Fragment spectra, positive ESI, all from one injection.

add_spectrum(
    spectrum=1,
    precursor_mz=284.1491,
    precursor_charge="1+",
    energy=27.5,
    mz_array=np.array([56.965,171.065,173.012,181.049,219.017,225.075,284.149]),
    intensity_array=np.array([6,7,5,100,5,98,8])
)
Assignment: Likely formula C14H22NO5 ([M]+, ion C14H22NO5+). Likely class: Benzene and substituted derivatives. (p = 0.94).
Candidates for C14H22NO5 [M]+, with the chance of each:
  COc1cc(C(=O)OCC[N+](C)(C)C)cc(OC)c1O (in silico) (15%)
  something else (85%)
Assigned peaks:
  171.065 C8H11O4+ (loss of C6H11NO)
  181.049 C9H9O4+ (loss of C5H13NO)
  225.075 C11H13O5+ (loss of C3H9N)
  284.149 C14H22NO5+ (precursor)

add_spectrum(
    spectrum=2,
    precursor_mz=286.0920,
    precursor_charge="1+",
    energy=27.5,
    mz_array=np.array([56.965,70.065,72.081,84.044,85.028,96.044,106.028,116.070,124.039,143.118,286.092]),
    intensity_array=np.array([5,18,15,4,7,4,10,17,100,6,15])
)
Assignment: The ion is C12H16NO7+. (p = 1.00).
Candidates, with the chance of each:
  Buchananine, O=C(OCC1OC(O)C(O)C(O)C1O)c1cccnc1 as [M+H]+ (25%)
  O=CC(O)C(O)C(O)C(O)COC(=O)c1ccncc1 as [M+H]+ (6%)
  O=CC(O)C(O)C(O)C(O)COC(=O)c1cccnc1 as [M+H]+ (5%)
  N-Glucosylnicotinate, O=C(O)c1ccc[n+](C2OC(CO)C(O)C(O)C2O)c1 as [M]+ (3%)
  something else (61%)
Assigned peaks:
  70.065 C4H8N+
  72.081 C4H10N+
  84.044 C4H6NO+
  85.028 C4H5O2+
  96.044 C5H6NO+ (loss of C7H10O6)
  106.028 C6H4NO+ (loss of C6H12O6)
  116.070 C5H10NO2+ (loss of C7H6O5)
  124.039 C6H6NO2+ (loss of C6H10O5)
  286.092 C12H16NO7+ (precursor)

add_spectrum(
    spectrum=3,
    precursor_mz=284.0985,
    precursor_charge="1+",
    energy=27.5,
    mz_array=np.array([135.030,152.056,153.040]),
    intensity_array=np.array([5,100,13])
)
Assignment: Likely formula C10H13N5O5 ([M+H]+, ion C10H14N5O5+). Likely class: Purine nucleosides. (p = 1.00).
Candidates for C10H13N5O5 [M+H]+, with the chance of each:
  Guanosine, Nc1nc2c(ncn2C2OC(CO)C(O)C2O)c(=O)[nH]1 (43%)
  something else (57%)
Assigned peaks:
  135.030 C5H3N4O+ (loss of C5H11NO4)
  152.056 C5H6N5O+ (loss of C5H8O4)
  153.040 C5H5N4O2+ (loss of C5H9NO3)

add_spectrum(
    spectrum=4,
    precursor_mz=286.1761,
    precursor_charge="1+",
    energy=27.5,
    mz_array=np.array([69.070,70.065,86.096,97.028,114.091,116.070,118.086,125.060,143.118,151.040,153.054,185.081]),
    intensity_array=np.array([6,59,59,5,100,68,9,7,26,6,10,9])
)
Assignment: Likely formula C13H23N3O4 ([M+H]+, ion C13H24N3O4+). Likely class: Carboxylic acids and derivatives. (p = 0.99).
Candidates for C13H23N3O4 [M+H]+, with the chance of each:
  Gly-Ile-Pro, CCC(C)C(NC(=O)CN)C(=O)N1CCCC1C(=O)O (20%)
  something else (80%)
Assigned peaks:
  69.070 C5H9+
  70.065 C4H8N+
  86.096 C5H12N+
  97.028 C5H5O2+ (loss of C8H19N3O2)
  114.091 C6H12NO+ (loss of C7H12N2O3)
  116.070 C5H10NO2+ (loss of C8H14N2O2)
  118.086 C5H12NO2+ (loss of C8H12N2O2)
  125.060 C7H9O2+ (loss of C6H15N3O2)
  143.118 C7H15N2O+ (loss of C6H9NO3)
  151.040 C8H7O3+ (loss of C5H17N3O)
  153.054 C8H9O3+ (loss of C5H15N3O)
  185.081 C9H13O4+ (loss of C4H11N3)

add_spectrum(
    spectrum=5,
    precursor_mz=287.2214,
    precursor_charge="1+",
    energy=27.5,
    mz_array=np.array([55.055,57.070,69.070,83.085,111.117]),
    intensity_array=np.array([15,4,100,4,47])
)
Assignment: [M+H]+, C16H30O4, CC(C)C(=O)OCC(C)(C)C(OC(=O)C(C)C)C(C)C, 2,2,4-Trimethyl-1,3-pentadienol diisobutyrate [level 2]. Belongs to Organic acids and derivatives / Carboxylic acids and derivatives.
Assigned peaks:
  55.055 C4H7+
  69.070 C5H9+
  83.085 C6H11+
  111.117 C8H15+ (loss of C8H16O4)

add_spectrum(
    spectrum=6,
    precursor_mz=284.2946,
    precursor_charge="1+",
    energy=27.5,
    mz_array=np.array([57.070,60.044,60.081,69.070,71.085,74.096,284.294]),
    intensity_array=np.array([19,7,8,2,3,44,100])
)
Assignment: Likely formula C18H37NO ([M+H]+, ion C18H38NO+). (p = 0.91).
Candidates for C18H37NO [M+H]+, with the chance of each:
  N,N-diethyltetradecanamide, CCCCCCCCCCCCCC(=O)N(CC)CC (19%)
  N-hexadecylacetamide, CCCCCCCCCCCCCCCCNC(C)=O (10%)
  something else (71%)
Assigned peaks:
  57.070 C4H9+
  60.044 C2H6NO+
  60.081 C3H10N+
  69.070 C5H9+
  71.085 C5H11+
  74.096 C4H12N+
  284.294 C18H38NO+ (precursor)

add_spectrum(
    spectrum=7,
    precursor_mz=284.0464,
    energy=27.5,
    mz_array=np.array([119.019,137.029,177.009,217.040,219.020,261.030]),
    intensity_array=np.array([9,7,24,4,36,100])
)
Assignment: Unassigned.

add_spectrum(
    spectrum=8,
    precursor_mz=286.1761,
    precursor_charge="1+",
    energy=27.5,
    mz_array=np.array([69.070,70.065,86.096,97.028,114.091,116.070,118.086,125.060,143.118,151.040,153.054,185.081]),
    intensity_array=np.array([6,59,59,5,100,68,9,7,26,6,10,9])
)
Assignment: Likely formula C13H23N3O4 ([M+H]+, ion C13H24N3O4+). Likely class: Carboxylic acids and derivatives. (p = 0.99).
Candidates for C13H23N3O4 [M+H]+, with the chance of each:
  Gly-Ile-Pro, CCC(C)C(NC(=O)CN)C(=O)N1CCCC1C(=O)O (20%)
  something else (80%)
Assigned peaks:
  69.070 C5H9+
  70.065 C4H8N+
  86.096 C5H12N+
  97.028 C5H5O2+ (loss of C8H19N3O2)
  114.091 C6H12NO+ (loss of C7H12N2O3)
  116.070 C5H10NO2+ (loss of C8H14N2O2)
  118.086 C5H12NO2+ (loss of C8H12N2O2)
  125.060 C7H9O2+ (loss of C6H15N3O2)
  143.118 C7H15N2O+ (loss of C6H9NO3)
  151.040 C8H7O3+ (loss of C5H17N3O)
  153.054 C8H9O3+ (loss of C5H15N3O)
  185.081 C9H13O4+ (loss of C4H11N3)

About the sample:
Study organism: Triticum aestivum
Instrument: Q Exactive
Study: Reference metabolome of Triticum aestivum, several tissues, redundant spectra removed
